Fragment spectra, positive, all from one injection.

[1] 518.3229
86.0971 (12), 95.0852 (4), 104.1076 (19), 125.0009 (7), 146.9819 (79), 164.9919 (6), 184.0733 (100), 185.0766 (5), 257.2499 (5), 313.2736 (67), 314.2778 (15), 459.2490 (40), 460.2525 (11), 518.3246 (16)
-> Ion formula C24H50NNaO7P+; adduct and structure open. Likely class: Glycerophospholipids. (p = 1.00). Retention 416 s.

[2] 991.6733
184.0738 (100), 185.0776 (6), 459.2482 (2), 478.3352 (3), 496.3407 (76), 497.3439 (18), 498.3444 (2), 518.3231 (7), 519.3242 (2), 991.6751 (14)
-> Ion formula C48H101N2O14P2+; adduct and structure open. Likely class: Glycerophospholipids. (p = 0.98). Retention 417 s.

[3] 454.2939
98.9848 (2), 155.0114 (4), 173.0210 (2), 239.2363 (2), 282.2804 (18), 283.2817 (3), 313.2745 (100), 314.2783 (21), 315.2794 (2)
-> Lipid: LPE 16:0 (C21H44NO7P, [M+H]+). Retention 420 s.

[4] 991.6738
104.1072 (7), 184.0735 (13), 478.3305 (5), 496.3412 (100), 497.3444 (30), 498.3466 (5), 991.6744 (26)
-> Ion formula C48H101N2O14P2+; adduct and structure open. Likely class: Glycerophospholipids. (p = 0.98). Retention 421 s.

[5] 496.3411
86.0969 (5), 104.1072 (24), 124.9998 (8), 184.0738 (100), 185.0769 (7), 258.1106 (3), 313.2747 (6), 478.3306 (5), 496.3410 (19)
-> Level 3: LPC 16:0 | C24H50NO7P | [M+H]+. Retention 423 s.

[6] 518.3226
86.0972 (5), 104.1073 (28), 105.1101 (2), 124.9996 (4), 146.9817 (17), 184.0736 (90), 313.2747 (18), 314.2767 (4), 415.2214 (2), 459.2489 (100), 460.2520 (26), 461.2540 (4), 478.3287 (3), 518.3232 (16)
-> Ion formula C24H50NNaO7P+; adduct and structure open. Likely class: Glycerophospholipids. (p = 1.00). Retention 423 s.

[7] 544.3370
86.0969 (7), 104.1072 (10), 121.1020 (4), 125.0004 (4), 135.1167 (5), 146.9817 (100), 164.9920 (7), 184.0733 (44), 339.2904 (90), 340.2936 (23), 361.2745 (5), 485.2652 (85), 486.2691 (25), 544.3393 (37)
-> C26H52NNaO7P+; most likely C26H52NO7P as [M+Na]+. No structure assigned. Likely class: Glycerophospholipids. (p = 0.96). Retention 425 s.

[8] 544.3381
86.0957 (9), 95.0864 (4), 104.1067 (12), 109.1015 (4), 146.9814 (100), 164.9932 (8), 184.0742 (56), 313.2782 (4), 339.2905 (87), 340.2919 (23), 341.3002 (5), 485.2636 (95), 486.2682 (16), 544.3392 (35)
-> C26H52NNaO7P+; most likely C26H52NO7P as [M+Na]+. No structure assigned. Likely class: Glycerophospholipids. (p = 0.95). Retention 426 s.

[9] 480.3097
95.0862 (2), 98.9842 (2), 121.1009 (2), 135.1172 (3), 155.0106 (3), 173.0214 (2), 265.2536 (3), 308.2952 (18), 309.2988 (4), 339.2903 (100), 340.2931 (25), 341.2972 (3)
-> LPE 18:1, C23H46NO7P, [M+H]+; lysophosphatidylethanolamine by its class-specific fragments. The chain is known only by its carbons and double bonds. Retention 429 s.

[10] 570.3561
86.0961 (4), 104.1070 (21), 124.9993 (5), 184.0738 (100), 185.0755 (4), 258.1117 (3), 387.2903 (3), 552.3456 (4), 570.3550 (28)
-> Fragments are those of a lysophosphatidylcholine. Mass fits LPC 22:5, C30H52NO7P, as [M+H]+. Retention 429 s.

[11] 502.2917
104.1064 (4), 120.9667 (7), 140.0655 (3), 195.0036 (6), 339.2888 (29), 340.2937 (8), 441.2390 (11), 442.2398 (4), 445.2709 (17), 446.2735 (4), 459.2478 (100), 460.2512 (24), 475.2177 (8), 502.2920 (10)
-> Tentative: LPE 18:1 (C23H46NO7P, [M+Na]+). Compound class: lysophosphatidylethanolamine. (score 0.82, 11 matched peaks). Retention 430 s.

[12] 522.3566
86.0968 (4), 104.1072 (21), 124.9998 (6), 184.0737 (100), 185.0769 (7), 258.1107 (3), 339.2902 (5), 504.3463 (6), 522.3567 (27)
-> [M+H]+ of LPC 18:1, C26H52NO7P (rule-based lipid annotation). Retention 431 s.

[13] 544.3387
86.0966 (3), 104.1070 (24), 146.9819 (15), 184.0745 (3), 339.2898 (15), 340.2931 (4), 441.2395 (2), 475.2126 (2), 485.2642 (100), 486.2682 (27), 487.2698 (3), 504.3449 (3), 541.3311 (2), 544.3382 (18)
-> C26H52NNaO7P+; most likely C26H52NO7P as [M+Na]+. No structure assigned. Likely class: Glycerophospholipids. (p = 0.99). Retention 431 s.

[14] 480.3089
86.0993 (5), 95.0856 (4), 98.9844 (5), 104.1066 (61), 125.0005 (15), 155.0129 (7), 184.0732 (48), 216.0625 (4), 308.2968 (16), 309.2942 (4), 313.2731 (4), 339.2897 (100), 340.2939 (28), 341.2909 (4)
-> Ion formula C23H47NO7P+; adduct and structure open. Likely class: Glycerophospholipids. (p = 1.00). Retention 433 s.

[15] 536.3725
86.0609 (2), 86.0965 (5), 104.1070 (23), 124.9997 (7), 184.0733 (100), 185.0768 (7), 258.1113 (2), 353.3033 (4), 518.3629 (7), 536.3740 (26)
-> Level 3: LPC 19:1 | C27H54NO7P | [M+H]+. Retention 449 s.

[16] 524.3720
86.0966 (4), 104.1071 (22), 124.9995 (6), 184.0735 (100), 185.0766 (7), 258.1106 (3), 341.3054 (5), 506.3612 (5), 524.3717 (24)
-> LPC 18:0, C26H54NO7P, [M+H]+; lysophosphatidylcholine by its class-specific fragments. Retention 460 s.

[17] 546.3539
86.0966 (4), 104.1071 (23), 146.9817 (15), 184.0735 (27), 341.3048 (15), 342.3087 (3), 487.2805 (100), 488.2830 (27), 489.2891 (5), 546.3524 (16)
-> C26H54NO7P, [M+Na]+: LPC 18:0 or an isomer (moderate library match). Class: lysophosphatidylcholine. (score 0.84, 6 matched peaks). Retention 460 s.

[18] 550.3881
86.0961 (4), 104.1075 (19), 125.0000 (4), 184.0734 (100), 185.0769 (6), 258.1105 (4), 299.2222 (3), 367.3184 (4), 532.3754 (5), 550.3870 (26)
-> Lipid: LPC 20:1 (C28H56NO7P, [M+H]+). Retention 468 s.

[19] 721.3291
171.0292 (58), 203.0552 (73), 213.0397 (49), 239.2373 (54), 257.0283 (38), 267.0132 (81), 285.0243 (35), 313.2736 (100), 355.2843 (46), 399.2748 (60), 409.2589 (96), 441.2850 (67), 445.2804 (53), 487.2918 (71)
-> C33H53O17+; most likely C33H52O17 as [M+H]+. No structure assigned. Likely class: Carboxylic acids and derivatives. (p = 0.88). Retention 498 s.

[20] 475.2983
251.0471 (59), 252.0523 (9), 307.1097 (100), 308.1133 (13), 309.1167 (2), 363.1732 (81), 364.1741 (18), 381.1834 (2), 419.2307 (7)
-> C28H44O4P+; most likely C28H43O4P as [M+H]+. No structure assigned. Likely class: Organic phosphoric acids and derivatives. (p = 0.90). Retention 498 s.
Ranked candidates for C28H43O4P [M+H]+: bis(2,4-ditert-butylphenyl) hydrogen phosphate, CC(C)(C)c1ccc(OP(=O)(O)Oc2ccc(C(C)(C)C)cc2C(C)(C)C)c(C(C)(C)C)c1, p=30%; bis(2,6-ditert-butylphenyl) hydrogen phosphate, CC(C)(C)c1cccc(C(C)(C)C)c1OP(=O)(O)Oc1c(C(C)(C)C)cccc1C(C)(C)C, p=7%; CC(C)(C)CC(C)(C)c1ccc(OP(=O)(O)Oc2ccc(C(C)(C)CC(C)(C)C)cc2)cc1, p=4%; bis(3,5-ditert-butylphenyl) hydrogen phosphate, CC(C)(C)c1cc(OP(=O)(O)Oc2cc(C(C)(C)C)cc(C(C)(C)C)c2)cc(C(C)(C)C)c1, p=3%; none of these, p=56%

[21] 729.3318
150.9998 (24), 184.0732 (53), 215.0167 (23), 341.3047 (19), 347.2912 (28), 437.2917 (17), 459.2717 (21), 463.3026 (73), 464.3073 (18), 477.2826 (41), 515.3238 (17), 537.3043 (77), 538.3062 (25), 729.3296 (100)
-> Best formula C38H42F2N8O5 as [M+H]+; not identified further. Retention 505 s.

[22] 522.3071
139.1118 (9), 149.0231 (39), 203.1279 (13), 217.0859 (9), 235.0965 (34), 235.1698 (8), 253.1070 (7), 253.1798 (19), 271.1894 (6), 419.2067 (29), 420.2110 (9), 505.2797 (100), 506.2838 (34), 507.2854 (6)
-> C28H44NO8+; most likely C28H40O8 as [M+NH4]+. No structure assigned. Likely class: Carboxylic acids and derivatives. (p = 0.96). Retention 505 s.
Ranked candidates for C28H40O8 [M+NH4]+: CC1(C)COC(=O)CCCCCCCCC(=O)OCC(C)(C)COC(=O)c2cccc(c2)C(=O)OC1, p=21%; none of these, p=79%

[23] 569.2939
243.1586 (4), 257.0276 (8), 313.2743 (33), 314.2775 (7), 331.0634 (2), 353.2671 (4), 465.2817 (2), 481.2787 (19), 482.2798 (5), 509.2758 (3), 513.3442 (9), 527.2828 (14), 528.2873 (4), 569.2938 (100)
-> C27H46NaO11+; most likely C27H46O11 as [M+Na]+. No structure assigned. Likely class: Carboxylic acids and derivatives. (p = 0.95). Retention 516 s.
Ranked candidates for C27H46O11 [M+Na]+: CCCCCCCCCCCCCCCC(=O)OCC(O)COC(=O)C(OC(C)=O)C(OC(C)=O)C(=O)O, p=46%; CCCCCCCCCCCCCCCC(=O)OCC(CO)OC(=O)C(OC(C)=O)C(OC(C)=O)C(=O)O, p=11%; none of these, p=43%

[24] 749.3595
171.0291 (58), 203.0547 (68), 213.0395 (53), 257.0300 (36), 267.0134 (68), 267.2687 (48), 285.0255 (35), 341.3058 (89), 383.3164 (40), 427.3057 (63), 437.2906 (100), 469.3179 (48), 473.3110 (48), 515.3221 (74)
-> Formula only (level 4): C35H56O17, [M+H]+. Retention 529 s.

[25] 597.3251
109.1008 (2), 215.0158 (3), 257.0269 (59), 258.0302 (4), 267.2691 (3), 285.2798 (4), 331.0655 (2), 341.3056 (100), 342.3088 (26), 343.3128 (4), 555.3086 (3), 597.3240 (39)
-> C29H50NaO11+; most likely C29H50O11 as [M+Na]+. No structure assigned. Likely class: Carboxylic acids and derivatives. (p = 0.96). Retention 539 s.
Ranked candidates for C29H50O11 [M+Na]+: CCCCCCCCCCCCCCCCCC(=O)OCC(O)COC(=O)C(OC(C)=O)C(OC(C)=O)C(=O)O, p=24%; CCCCCCCCCCCCCCCCCC(=O)OCC(CO)OC(=O)C(OC(C)=O)C(OC(C)=O)C(=O)O, p=13%; CCCCCCCCCCCCCCCCCC(=O)OCC(O)COC(=O)C(OC(C)=O)C(OCC=O)C(=O)O, p=5%; none of these, p=58%

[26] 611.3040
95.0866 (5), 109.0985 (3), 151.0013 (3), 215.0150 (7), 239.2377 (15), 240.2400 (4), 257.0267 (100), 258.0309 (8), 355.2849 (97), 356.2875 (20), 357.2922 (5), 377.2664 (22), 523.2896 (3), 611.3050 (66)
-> C29H48NaO12+; most likely C29H48O12 as [M+Na]+. No structure assigned. Likely class: Carboxylic acids and derivatives. (p = 0.91). Retention 541 s.
Ranked candidates for C29H48O12 [M+Na]+: CCCCCCCCCCCCCCCC(=O)OCC(COC(=O)C(OC(C)=O)C(OC(C)=O)C(=O)O)OC(C)=O (in silico), p=16%; CCCCCCCCCCCCCCCC(=O)OC(COC(C)=O)COC(=O)C(OC(C)=O)C(OC(C)=O)C(=O)O (in silico), p=5%; none of these, p=79%

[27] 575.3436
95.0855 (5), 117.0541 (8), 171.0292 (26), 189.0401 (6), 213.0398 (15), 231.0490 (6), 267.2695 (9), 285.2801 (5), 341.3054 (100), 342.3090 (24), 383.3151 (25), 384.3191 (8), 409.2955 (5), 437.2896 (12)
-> C29H51O11+; most likely C29H50O11 as [M+H]+. No structure assigned. Likely class: Carboxylic acids and derivatives. (p = 1.00). Retention 541 s.
Ranked candidates for C29H50O11 [M+H]+: CCCCCCCCCCCCCCCCCC(=O)OCC(O)COC(=O)C(OC(C)=O)C(OC(C)=O)C(=O)O, p=8%; CCCCCCCCCCCCCCCCCC(=O)OCC(CO)OC(=O)C(OC(C)=O)C(OC(C)=O)C(=O)O, p=7%; CCCCCCCCCCCCCCCCCC(=O)OCC(COC(C)=O)OC(=O)CC(O)(CC(=O)O)C(=O)O (in silico), p=4%; CCCCCCCCCCCCCCCCCC(=O)OCC(COC(=O)CC(O)(CC(=O)O)C(=O)O)OC(C)=O (in silico), p=3%; none of these, p=78%

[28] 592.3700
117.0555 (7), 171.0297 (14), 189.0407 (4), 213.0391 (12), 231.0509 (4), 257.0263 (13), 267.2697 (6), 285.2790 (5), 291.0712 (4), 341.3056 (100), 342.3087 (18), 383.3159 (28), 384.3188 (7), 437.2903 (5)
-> C29H54NO11+; most likely C29H50O11 as [M+NH4]+. No structure assigned. Likely class: Carboxylic acids and derivatives. (p = 0.99). Retention 547 s.
Ranked candidates for C29H50O11 [M+NH4]+: CCCCCCCCCCCCCCCCCC(=O)OCC(O)COC(=O)C(OC(C)=O)C(OC(C)=O)C(=O)O, p=6%; CCCCCCCCCCCCCCCCCC(=O)OCC(CO)OC(=O)C(OC(C)=O)C(OC(C)=O)C(=O)O, p=4%; CCCCCCCCCCCCCCCCCC(=O)OCC(COC(=O)CC(O)(CC(=O)O)C(=O)O)OC(C)=O (in silico), p=4%; none of these, p=86%

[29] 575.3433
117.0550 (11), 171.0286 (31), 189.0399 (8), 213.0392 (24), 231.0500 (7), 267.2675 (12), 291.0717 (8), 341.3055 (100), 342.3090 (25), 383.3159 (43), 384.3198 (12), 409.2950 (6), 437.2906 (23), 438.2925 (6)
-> C29H51O11+; most likely C29H50O11 as [M+H]+. No structure assigned. Likely class: Carboxylic acids and derivatives. (p = 1.00). Retention 548 s.
Ranked candidates for C29H50O11 [M+H]+: CCCCCCCCCCCCCCCCCC(=O)OCC(O)COC(=O)C(OC(C)=O)C(OC(C)=O)C(=O)O, p=8%; CCCCCCCCCCCCCCCCCC(=O)OCC(CO)OC(=O)C(OC(C)=O)C(OC(C)=O)C(=O)O, p=7%; CCCCCCCCCCCCCCCCCC(=O)OCC(COC(C)=O)OC(=O)CC(O)(CC(=O)O)C(=O)O (in silico), p=4%; CCCCCCCCCCCCCCCCCC(=O)OCC(COC(=O)CC(O)(CC(=O)O)C(=O)O)OC(C)=O (in silico), p=3%; none of these, p=78%

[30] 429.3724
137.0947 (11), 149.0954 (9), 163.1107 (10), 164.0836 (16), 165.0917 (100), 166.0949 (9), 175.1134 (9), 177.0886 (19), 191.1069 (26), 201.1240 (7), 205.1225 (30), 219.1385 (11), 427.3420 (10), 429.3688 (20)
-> Ion formula C29H49O2+; adduct and structure open. Likely class: Prenol lipids. (p = 0.98). Retention 581 s.
Ranked candidates for C29H48O2 [M+H]+: Cc1c(C)c2c(c(C)c1O)CCC(C)(C=CCC(C)CCCC(C)CCCC(C)C)O2, p=26%; none of these, p=74%

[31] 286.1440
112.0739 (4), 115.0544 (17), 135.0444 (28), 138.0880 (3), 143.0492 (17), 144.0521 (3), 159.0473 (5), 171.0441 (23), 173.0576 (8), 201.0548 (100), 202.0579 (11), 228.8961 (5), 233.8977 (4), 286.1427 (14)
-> Level 2: Piperine | C17H19NO3 | [M+H]+ | O=C(C=CC=Cc1ccc2c(c1)OCO2)N1CCCCC1. Compound class: Alkaloids and derivatives. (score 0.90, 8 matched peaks). Retention 601 s.

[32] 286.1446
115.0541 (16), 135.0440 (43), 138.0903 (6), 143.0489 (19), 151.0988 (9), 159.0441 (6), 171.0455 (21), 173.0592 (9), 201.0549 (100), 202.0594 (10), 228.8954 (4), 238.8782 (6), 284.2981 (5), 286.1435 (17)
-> Level 2: Piperine | C17H19NO3 | [M+H]+ | C1CCN(C(=O)C=CC=Cc2ccc3c(c2)OCO3)CC1. Compound class: Alkaloids and derivatives. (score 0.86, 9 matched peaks). Retention 633 s.

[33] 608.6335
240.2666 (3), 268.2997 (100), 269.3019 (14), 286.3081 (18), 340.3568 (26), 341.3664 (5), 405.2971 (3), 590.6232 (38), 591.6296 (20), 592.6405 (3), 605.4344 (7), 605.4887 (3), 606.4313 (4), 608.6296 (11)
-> C40H82NO2+; most likely C40H81NO2 as [M+H]+. No structure assigned. (p = 0.96). Retention 638 s.
Ranked candidates for C40H81NO2 [M+H]+: N-[(2S,3R)-3-hydroxyoctadecan-2-yl]docosanamide, CCCCCCCCCCCCCCCCCCCCCC(=O)NC(C)C(O)CCCCCCCCCCCCCCC, p=22%; CCCCCCCCCCCCCCCCCCCCCC(=O)NC(CO)CCCCCCCCCCCCCCCC (in silico), p=3%; none of these, p=75%

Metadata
Source given for the study: food metagenome
MS platform: maXis
Run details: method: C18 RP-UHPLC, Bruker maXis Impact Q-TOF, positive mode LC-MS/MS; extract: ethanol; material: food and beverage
Dataset: Global Foodomics dataset 3500
Repository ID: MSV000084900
